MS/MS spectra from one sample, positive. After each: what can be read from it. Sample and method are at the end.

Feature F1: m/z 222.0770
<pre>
> 91.055(78) (C7H7+ loss of C4H5NO4)
> 93.071(26)
> 113.964(111)
> 119.049(298) (C8H7O+ loss of C3H5NO3)
> 130.065(496) (C9H8N+ loss of C2H4O4)
> 131.069(69)
> 131.976(37)
> 132.045(45) (C8H6NO+ loss of C3H6O3)
> 135.044(79) (C8H7O2+ loss of C3H5NO2)
> 136.040(55) (C7H6NO2+ loss of C4H6O2)
> 141.959(94)
> 148.076(202) (C9H10NO+ loss of C2H2O3)
> 155.975(103)
> 158.060(158) (C10H8NO+ loss of CH2O2 + H2O)
> 159.970(118)
> 163.039(155) (C9H7O3+ loss of C2H5NO)
> 163.076(87) (C10H11O2+ loss of CHNO2)
> 164.037(317)
> 165.057(45)
> 176.050(32)
> 176.071(999) (C10H10NO2+ loss of CH2O2)
> 176.984(36)
> 177.074(148)
> 177.956(66)
> 178.123(254)
> 179.129(34)
> 200.972(71)
> 222.080(111)
</pre>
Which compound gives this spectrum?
Likely formula C11H11NO4 ([M+H]+, ion C11H12NO4+). It comes off at 1.8 min.

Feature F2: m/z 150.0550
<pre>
> 78.035(7)
> 80.014(6)
> 89.060(13)
> 91.043(6)
> 95.037(135) (C5H5NO+•)
> 95.049(218) (C6H7O+ loss of C2HNO)
> 96.053(19)
> 105.071(5)
> 106.029(69) (C6H4NO+ loss of C2H4O)
> 107.037(178) (C6H5NO+•)
> 108.022(6)
> 119.037(26) (C7H5NO+•)
> 120.046(8)
> 121.054(6)
> 122.021(9)
> 122.060(41) (C7H8NO+ loss of CO)
> 123.032(14)
> 123.044(37) (C7H7O2+ loss of HCN)
> 123.082(6)
> 124.041(9)
> 128.021(9)
> 134.024(160) (C7H4NO2+ loss of CH4)
> 135.032(84) (C7H5NO2+•)
> 136.036(6)
> 141.055(52)
> 150.055(999) (C8H8NO2+ precursor)
</pre>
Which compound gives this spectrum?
Ion formula C8H8NO2+; adduct and structure open. It comes off at 2.0 min.

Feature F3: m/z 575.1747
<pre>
> 177.055(22)
> 185.042(72) (C6H10NaO5+)
> 349.126(176) (C16H22NaO7+)
> 350.129(75)
> 413.121(999) (C20H22NaO8+ loss of C6H10O5)
> 414.124(264)
> 415.126(36)
> 575.174(546) (C26H32NaO13+ precursor)
</pre>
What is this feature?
Likely formula C26H32O13 ([M+Na]+, ion C26H32NaO13+). It comes off at 2.1 min.

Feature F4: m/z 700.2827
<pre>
> 85.029(40) (C4H5O2+)
> 137.060(516) (C8H9O2+)
> 138.065(48)
> 143.051(65)
> 153.057(23)
> 157.067(22)
> 160.054(35)
> 175.054(34)
> 175.076(999) (C11H11O2+)
> 176.079(128)
> 187.076(248) (C12H11O2+)
> 188.082(28)
> 189.091(79) (C12H13O2+)
> 205.086(208) (C12H13O3+)
> 206.092(32)
> 217.087(41) (C13H13O3+)
> 235.097(261) (C13H15O4+)
> 236.104(38)
> 263.110(21)
> 271.096(43) (C16H15O4+)
> 279.106(28)
> 291.101(63) (C19H15O3+)
> 292.111(29)
> 311.133(51) (C12H23O9+)
> 323.128(77) (C20H19O4+)
> 341.139(102) (C20H21O5+)
> 342.149(26)
> 447.357(30)
</pre>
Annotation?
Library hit: Pinoresinol diglucoside; C32H42O16; [M+NH4]+; COc1cc(C2OCC3C(c4ccc(OC5OC(CO)C(O)C(O)C5O)c(OC)c4)OCC23)ccc1OC1OC(CO)C(O)C(O)C1O. No standard was run, so an isomer is possible. It comes off at 2.2 min.

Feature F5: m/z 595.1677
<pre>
> 85.029(265) (C4H5O2+)
> 283.060(280) (C16H11O5+)
> 299.055(978) (C16H11O6+)
> 300.058(221)
> 313.070(235) (C17H13O6+)
> 314.069(104)
> 325.070(119) (C18H13O6+)
> 329.066(999) (C17H13O7+)
> 330.069(247)
> 337.071(171) (C19H13O6+)
> 339.087(139) (C19H15O6+)
> 349.070(77)
> 353.066(596) (C19H13O7+)
> 354.070(155)
> 365.065(139)
> 367.081(125) (C20H15O7+)
> 377.066(145)
> 379.082(93)
> 383.076(299) (C20H15O8+)
> 384.079(105)
> 395.076(270)
> 413.087(242) (C21H17O9+ loss of C6H14O6)
> 414.090(87)
> 415.103(97) (C21H19O9+ loss of C6H12O6)
> 431.097(279) (C21H19O10+ loss of C6H12O5)
> 432.100(93)
> 449.108(336) (C21H21O11+ loss of C6H10O4)
> 450.111(107)
</pre>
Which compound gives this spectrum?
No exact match. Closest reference: isovitexin 2''-O-rhamnoside, CC1OC(OC2C(c3c(O)cc4oc(-c5ccc(O)cc5)cc(=O)c4c3O)OC(CO)C(O)C2O)C(O)C(O)C1O ([M+H]+ 579.1708), shifted by +15.9949 (+O). So [M+H]+ of C27H30O15. Probably an extra oxygen (hydroxylated or oxidized form); the site is not known. Treat the relationship as a lead only. It comes off at 2.2 min.

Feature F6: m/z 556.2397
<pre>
> 85.029(70) (C4H5O2+)
> 91.055(100) (C7H7+)
> 105.035(75)
> 119.049(393) (C8H7O+)
> 121.066(69)
> 131.051(200)
> 133.067(108)
> 137.060(999) (C8H9O2+)
> 138.065(110)
> 147.044(211) (C9H7O2+)
> 149.060(148) (C9H9O2+)
> 151.076(320) (C9H11O2+)
> 161.060(406) (C10H9O2+)
> 163.076(213) (C10H11O2+)
> 175.076(380) (C11H11O2+)
> 177.058(69)
> 179.070(297) (C10H11O3+)
> 181.088(66)
> 187.076(217) (C12H11O2+)
> 193.089(102) (C14H11N+•)
> 205.086(233) (C12H13O3+)
> 209.084(205) (C14H11NO+•)
> 251.111(67)
> 279.107(78) (C11H19O8+)
> 309.112(241)
> 311.127(165)
> 341.145(92) (C13H25O10+)
> 447.358(72)
</pre>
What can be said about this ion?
Ion formula C26H38NO12+; adduct and structure open. It comes off at 2.2 min.

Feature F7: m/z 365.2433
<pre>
> 81.071(36)
> 85.029(92) (C4H5O2+)
> 90.978(31)
> 93.071(74) (C7H9+)
> 107.087(39)
> 110.073(33)
> 120.082(69)
> 121.103(125)
> 152.073(100)
> 156.078(35)
> 163.040(139) (C9H7O3+)
> 201.037(175)
> 232.173(79)
> 234.189(149)
> 242.157(85)
> 250.180(231) (C15H24NO2+ loss of C5H9NO2)
> 260.165(216) (C16H22NO2+ loss of C4H11NO2)
> 278.175(904) (C16H24NO3+ loss of C4H9NO)
> 279.179(233)
> 281.094(42)
> 283.106(103)
> 296.185(369) (C16H26NO4+ loss of C4H7N)
> 297.193(95)
> 305.117(47)
> 333.113(38)
> 347.196(47)
> 347.234(999) (C20H31N2O3+ loss of H2O)
> 348.237(349)
</pre>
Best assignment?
Ion formula C20H33N2O4+; adduct and structure open. It comes off at 2.2 min.

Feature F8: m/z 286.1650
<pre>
> 81.034(105) (C5H5O+)
> 81.070(171) (C6H9+)
> 91.055(78) (C7H7+ loss of C7H17NO5)
> 94.065(167) (C6H8N+ loss of C8H16O5)
> 95.049(94) (C6H7O+ loss of C8H17NO4)
> 98.061(71)
> 105.070(99) (C8H9+ loss of C6H15NO5)
> 107.086(105) (C8H11+ loss of C6H13NO5)
> 119.087(72)
> 123.117(94) (C9H15+ loss of C5H9NO5)
> 133.101(88) (C10H13+ loss of C4H11NO5)
> 138.055(101) (C7H8NO2+ loss of C7H16O3)
> 147.117(315) (C11H15+ loss of C3H9NO5)
> 165.127(124) (C11H17O+ loss of C3H7NO4)
> 175.114(112)
> 193.123(183) (C12H17O2+ loss of C2H7NO3)
> 194.154(232) (C12H20NO+ loss of C2H4O4)
> 204.142(70)
> 212.165(825) (C12H22NO2+ loss of C2H2O3)
> 213.168(142)
> 222.149(504) (C13H20NO2+ loss of CH2O2 + H2O)
> 223.156(98)
> 240.160(999) (C13H22NO3+ loss of CH2O2)
> 241.163(187)
> 250.144(82) (C14H20NO3+ loss of 2 H2O)
> 268.154(317) (C14H22NO4+ loss of H2O)
> 269.163(75)
> 286.165(783) (C14H24NO5+ precursor)
</pre>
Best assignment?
Likely formula C14H23NO5 ([M+H]+, ion C14H24NO5+). It comes off at 2.5 min.

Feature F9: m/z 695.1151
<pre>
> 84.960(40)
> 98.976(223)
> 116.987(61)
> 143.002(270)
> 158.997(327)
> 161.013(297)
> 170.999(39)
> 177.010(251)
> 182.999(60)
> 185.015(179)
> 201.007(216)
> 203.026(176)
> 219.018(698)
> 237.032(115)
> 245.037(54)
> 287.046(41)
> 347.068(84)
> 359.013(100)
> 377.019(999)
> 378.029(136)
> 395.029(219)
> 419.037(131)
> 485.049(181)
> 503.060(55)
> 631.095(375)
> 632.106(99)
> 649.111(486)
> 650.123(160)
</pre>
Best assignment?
Unassigned. It comes off at 2.5 min.

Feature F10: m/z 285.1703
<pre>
> 81.034(999) (C5H5O+)
> 83.086(341) (C6H11+)
> 84.960(162)
> 91.054(129) (C7H7+ loss of C8H18O5)
> 95.049(331) (C6H7O+ loss of C9H18O4)
> 105.070(125) (C8H9+ loss of C7H16O5)
> 111.081(131) (C7H11O+ loss of C8H14O4)
> 119.086(141) (C9H11+ loss of C6H14O5)
> 129.070(109) (C10H9+ loss of C5H16O5)
> 131.086(113) (C10H11+ loss of C5H14O5)
> 147.117(125) (C11H15+ loss of C4H10O5)
> 149.096(124) (C10H13O+ loss of C5H12O4)
> 157.102(191) (C12H13+ loss of C3H12O5)
> 175.112(269) (C12H15O+ loss of C3H10O4)
> 179.997(107)
> 193.123(805) (C12H17O2+ loss of C3H8O3)
> 194.126(135)
> 198.008(318)
> 208.137(145)
> 233.992(97)
> 236.004(289)
> 238.144(433)
> 239.148(148)
> 240.019(114)
> 242.175(152)
> 263.999(311)
> 267.160(219) (C15H23O4+ loss of H2O)
> 268.013(124)
</pre>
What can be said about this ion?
Likely formula C15H24O5 ([M+H]+, ion C15H25O5+). It comes off at 2.5 min.
Candidates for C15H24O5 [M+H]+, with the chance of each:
  O=C(CCCCCCCc1ccco1)OCC(O)CO (in silico) (11%)
  something else (89%)

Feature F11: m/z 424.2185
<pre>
> 85.029(45) (C4H5O2+)
> 86.097(28)
> 90.978(30)
> 95.086(29)
> 109.102(35)
> 111.045(44) (C6H7O2+)
> 127.040(50)
> 147.119(30)
> 163.102(27)
> 163.114(139)
> 173.098(29)
> 176.032(251)
> 181.122(227) (C11H17O2+)
> 185.045(112) (C8H9O5+)
> 191.107(326) (C12H15O2+)
> 192.112(36)
> 203.056(150) (C8H11O6+)
> 209.120(132) (C15H15N+•)
> 227.128(999) (C12H19O4+ loss of C6H15NO6)
> 228.132(163)
> 229.146(40)
> 244.100(42)
> 246.117(25)
> 254.994(30)
> 258.031(26)
> 288.925(27)
> 315.755(24)
> 338.090(95)
</pre>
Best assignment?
Likely formula C18H30O10 ([M+NH4]+, ion C18H34NO10+). It comes off at 2.6 min.

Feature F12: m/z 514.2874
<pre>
> 81.034(301) (C5H5O+)
> 81.071(23)
> 83.086(180) (C6H11+)
> 95.049(102) (C6H7O+)
> 105.071(26)
> 111.045(22)
> 111.081(97) (C7H11O+)
> 119.087(30)
> 129.072(25)
> 131.087(22)
> 147.117(43) (C11H15+)
> 149.098(29)
> 157.101(81) (C12H13+)
> 175.112(135) (C12H15O+)
> 176.117(21)
> 193.123(999) (C12H17O2+)
> 194.126(155)
> 211.133(114) (C12H19O3+)
> 235.137(34)
> 267.159(748) (C15H23O4+)
> 268.163(155)
> 285.170(702)
> 286.173(136)
> 309.169(133)
> 310.177(34)
> 363.188(32)
> 429.218(40)
> 447.347(45)
</pre>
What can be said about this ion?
Likely formula C22H40O12 ([M+NH4]+, ion C22H44NO12+). It comes off at 2.6 min.

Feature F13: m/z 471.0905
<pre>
> 85.029(5)
> 120.082(5)
> 130.050(18)
> 185.042(126) (C6H10NaO5+)
> 186.048(8)
> 307.996(7)
> 308.029(149) (C15H9NaO6+•)
> 308.986(8)
> 309.003(11)
> 309.036(245) (C15H10NaO6+ loss of C6H10O5)
> 310.039(46)
> 471.090(999) (C21H20NaO11+ precursor)
</pre>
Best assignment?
Ion formula C21H20NaO11+; adduct and structure open. It comes off at 2.7 min.

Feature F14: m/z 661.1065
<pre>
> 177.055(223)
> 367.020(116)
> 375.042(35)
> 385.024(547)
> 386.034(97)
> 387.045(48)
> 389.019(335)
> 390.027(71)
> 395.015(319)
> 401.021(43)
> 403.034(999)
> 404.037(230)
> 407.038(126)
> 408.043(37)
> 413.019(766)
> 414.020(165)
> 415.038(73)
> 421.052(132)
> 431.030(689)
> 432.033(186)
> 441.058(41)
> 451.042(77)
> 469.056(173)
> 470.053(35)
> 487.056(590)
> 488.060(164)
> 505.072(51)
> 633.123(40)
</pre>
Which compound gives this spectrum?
No annotation. It comes off at 2.9 min.

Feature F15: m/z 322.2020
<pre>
> 81.071(23) (C6H9+)
> 84.045(11) (C4H6NO+)
> 84.961(13)
> 93.070(14) (C7H9+)
> 105.071(13) (C8H9+)
> 107.086(14) (C8H11+)
> 114.056(19)
> 120.082(16) (C8H10N+)
> 123.118(12)
> 143.096(18)
> 145.050(12) (C6H9O4+ loss of C12H19N)
> 152.073(12)
> 164.073(14)
> 180.102(111) (C10H14NO2+ loss of C8H14O2)
> 202.109(25)
> 229.075(80)
> 232.932(48)
> 236.131(18)
> 247.089(21)
> 250.942(24)
> 276.195(76) (C17H26NO2+ loss of CH2O2)
> 277.203(13)
> 295.959(11)
> 304.190(184) (C18H26NO3+ loss of H2O)
> 305.197(24)
> 317.070(50)
> 320.231(12)
> 322.201(999) (C18H28NO4+ precursor)
</pre>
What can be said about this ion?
Ion formula C18H28NO4+; adduct and structure open. It comes off at 2.9 min.

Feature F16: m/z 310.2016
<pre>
> 79.055(52) (C6H7+)
> 81.071(67) (C6H9+)
> 83.087(57) (C6H11+)
> 86.060(116) (C4H8NO+)
> 87.045(31) (C4H7O2+)
> 88.113(65) (C5H14N+)
> 91.055(29) (C7H7+)
> 93.071(70)
> 95.050(24) (C6H7O+)
> 95.086(27) (C7H11+)
> 105.071(25) (C8H9+)
> 107.086(29) (C8H11+)
> 111.082(30)
> 121.065(106) (C8H9O+ loss of C9H19NO3)
> 121.102(26) (C9H13+ loss of C8H15NO4)
> 135.093(26)
> 137.072(30)
> 145.103(55)
> 147.119(64)
> 171.119(30)
> 189.115(29) (C12H15NO+•)
> 189.130(68)
> 248.133(69)
> 266.143(29)
> 274.185(58)
> 292.229(43)
> 294.138(32)
> 310.202(999) (C17H28NO4+ precursor)
</pre>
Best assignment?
Ion formula C17H28NO4+; adduct and structure open. It comes off at 3.0 min.

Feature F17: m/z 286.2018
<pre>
> 79.055(30) (C6H7+)
> 81.071(52) (C6H9+)
> 93.071(32) (C7H9+ loss of C8H19NO4)
> 94.066(46) (C6H8N+ loss of C9H20O4)
> 98.061(42)
> 100.113(51) (C6H14N+ loss of C9H14O4)
> 105.071(44) (C8H9+ loss of C7H19NO4)
> 112.077(47)
> 119.087(29)
> 124.076(104) (C7H10NO+ loss of C8H18O3)
> 126.093(32)
> 133.101(57) (C10H13+ loss of C5H15NO4)
> 147.119(46)
> 158.086(29)
> 175.114(30)
> 193.126(32)
> 218.158(44)
> 225.129(29)
> 236.165(222) (C14H22NO2+ loss of CH6O2)
> 237.172(42)
> 240.911(68)
> 254.175(58) (C14H24NO3+ loss of CH4O)
> 268.163(32)
> 268.191(672) (C15H26NO3+ loss of H2O)
> 269.169(303)
> 269.198(141)
> 270.172(34)
> 286.201(999) (C15H28NO4+ precursor)
</pre>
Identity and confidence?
Ion formula C15H28NO4+; adduct and structure open. It comes off at 3.0 min.

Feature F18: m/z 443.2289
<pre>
> 81.034(377) (C5H5O+)
> 81.071(63) (C6H9+)
> 83.050(39)
> 83.087(42) (C6H11+)
> 85.029(261) (C4H5O2+)
> 89.061(65)
> 97.029(38)
> 99.045(128) (C5H7O2+)
> 102.092(32)
> 107.087(35)
> 109.029(357) (C6H5O2+)
> 118.086(30)
> 121.102(41) (C9H13+)
> 123.118(39)
> 127.039(999) (C6H7O3+)
> 128.044(53)
> 133.087(37)
> 204.065(32)
> 213.039(292) (C9H9O6+)
> 216.125(71)
> 231.052(51)
> 232.931(75)
> 250.941(38)
> 313.075(192)
> 353.107(45)
> 359.033(51)
> 409.096(54)
> 427.108(77)
</pre>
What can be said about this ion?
Ion formula C22H35O9+; adduct and structure open. It comes off at 3.1 min.

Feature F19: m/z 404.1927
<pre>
> 79.055(47) (C6H7+)
> 81.070(249) (C6H9+)
> 93.071(172)
> 95.087(75)
> 97.066(56)
> 107.087(81)
> 111.081(63) (C7H11O+)
> 121.103(87)
> 133.103(53)
> 135.117(91) (C10H15+)
> 149.133(594) (C11H17+)
> 150.138(61)
> 157.016(116)
> 159.119(230)
> 166.050(65) (C8H8NO3+)
> 177.128(227) (C12H17O+)
> 194.048(58)
> 195.138(999) (C12H19O2+)
> 196.141(202)
> 213.152(79)
> 287.129(64) (C17H19O4+ loss of CH11NO5)
> 315.122(115) (C18H19O5+ loss of H11NO4)
> 333.097(44)
> 333.133(796) (C18H21O6+ loss of H9NO3)
> 334.137(180)
> 351.145(460) (C18H23O7+ loss of 2 H2O + NH3)
> 352.148(94)
> 369.162(62)
</pre>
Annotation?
Likely formula C18H26O9 ([M+NH4]+, ion C18H30NO9+). It comes off at 3.1 min.

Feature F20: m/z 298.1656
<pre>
> 95.086(46) (C7H11+)
> 96.046(113)
> 110.061(47)
> 122.061(62) (C7H8NO+ loss of C8H16O4)
> 124.076(174) (C7H10NO+ loss of C8H14O4)
> 150.057(120)
> 161.098(82)
> 192.141(141)
> 208.134(155) (C12H18NO2+ loss of C3H6O3)
> 210.152(98)
> 211.032(94)
> 220.134(467) (C13H18NO2+ loss of C2H6O3)
> 221.141(95)
> 232.932(91)
> 238.144(999) (C13H20NO3+ loss of C2H4O2)
> 239.148(196)
> 248.133(107)
> 250.144(264) (C14H20NO3+ loss of CH4O2)
> 250.941(49)
> 252.160(364) (C14H22NO3+ loss of CH2O2)
> 253.165(61)
> 264.134(46)
> 264.160(928)
> 266.143(93)
> 272.096(84)
> 279.210(45)
> 282.170(582)
> 298.165(314) (C15H24NO5+ precursor)
</pre>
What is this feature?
Ion formula C15H24NO5+; adduct and structure open. It comes off at 3.2 min.

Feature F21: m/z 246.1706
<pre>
> 95.049(55) (C6H7O+ loss of C6H17NO3)
> 95.086(50) (C7H11+ loss of C5H13NO4)
> 109.101(999) (C8H13+ loss of C4H11NO4)
> 110.105(85)
> 119.086(69) (C9H11+ loss of C3H13NO4)
> 123.117(268) (C9H15+ loss of C3H9NO4)
> 124.087(563)
> 124.120(31)
> 127.112(758) (C8H15O+ loss of C4H9NO3)
> 128.115(83)
> 133.101(54) (C10H13+ loss of C2H11NO4)
> 137.096(145) (C9H13O+ loss of C3H11NO3)
> 151.112(55) (C10H15O+ loss of C2H9NO3)
> 155.107(125) (C9H15O2+ loss of C3H9NO2)
> 161.096(102) (C11H13O+ loss of CH11NO3)
> 169.122(25)
> 173.118(239) (C9H17O3+ loss of C3H7NO)
> 174.121(33)
> 179.107(432) (C11H15O2+ loss of CH9NO2)
> 180.110(72)
> 183.139(39)
> 197.118(879) (C11H17O3+ loss of CH7NO)
> 198.121(122)
> 211.133(295) (C12H19O3+ loss of H2O + NH3)
> 212.136(45)
> 229.144(47) (C12H21O4+ loss of NH3)
</pre>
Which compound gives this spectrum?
Likely formula C12H20O4 ([M+NH4]+, ion C12H24NO4+). It comes off at 3.3 min.

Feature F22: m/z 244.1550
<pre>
> 79.055(46)
> 81.070(131) (C6H9+ loss of C6H13NO4)
> 93.070(84) (C7H9+ loss of C5H13NO4)
> 95.050(23)
> 95.086(128) (C7H11+ loss of C5H11NO4)
> 107.087(62)
> 109.101(155) (C8H13+ loss of C4H9NO4)
> 119.087(53)
> 121.103(61)
> 123.118(26)
> 125.061(23)
> 127.112(124) (C8H15O+ loss of C4H7NO3)
> 133.103(59)
> 135.117(194) (C10H15+ loss of C2H7NO4)
> 145.103(74)
> 149.134(68)
> 159.119(56)
> 163.112(303) (C11H15O+ loss of CH7NO3)
> 164.118(56)
> 173.119(38)
> 177.130(51)
> 179.110(67)
> 181.123(91) (C11H17O2+ loss of CH5NO2)
> 195.141(75)
> 197.117(148) (C11H17O3+ loss of CH5NO)
> 211.136(50)
> 227.128(999) (C12H19O4+ loss of NH3)
> 228.132(147)
</pre>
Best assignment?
Likely formula C12H18O4 ([M+NH4]+, ion C12H22NO4+). It comes off at 3.4 min.

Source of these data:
Source: Zea mays
MS platform: Q-Exactive
Preparation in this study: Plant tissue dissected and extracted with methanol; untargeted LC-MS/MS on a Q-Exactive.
Run details: material: corn plant tissue; extract: methanol; treatment: untreated control
Study: Corn-Bacillus Interaction V
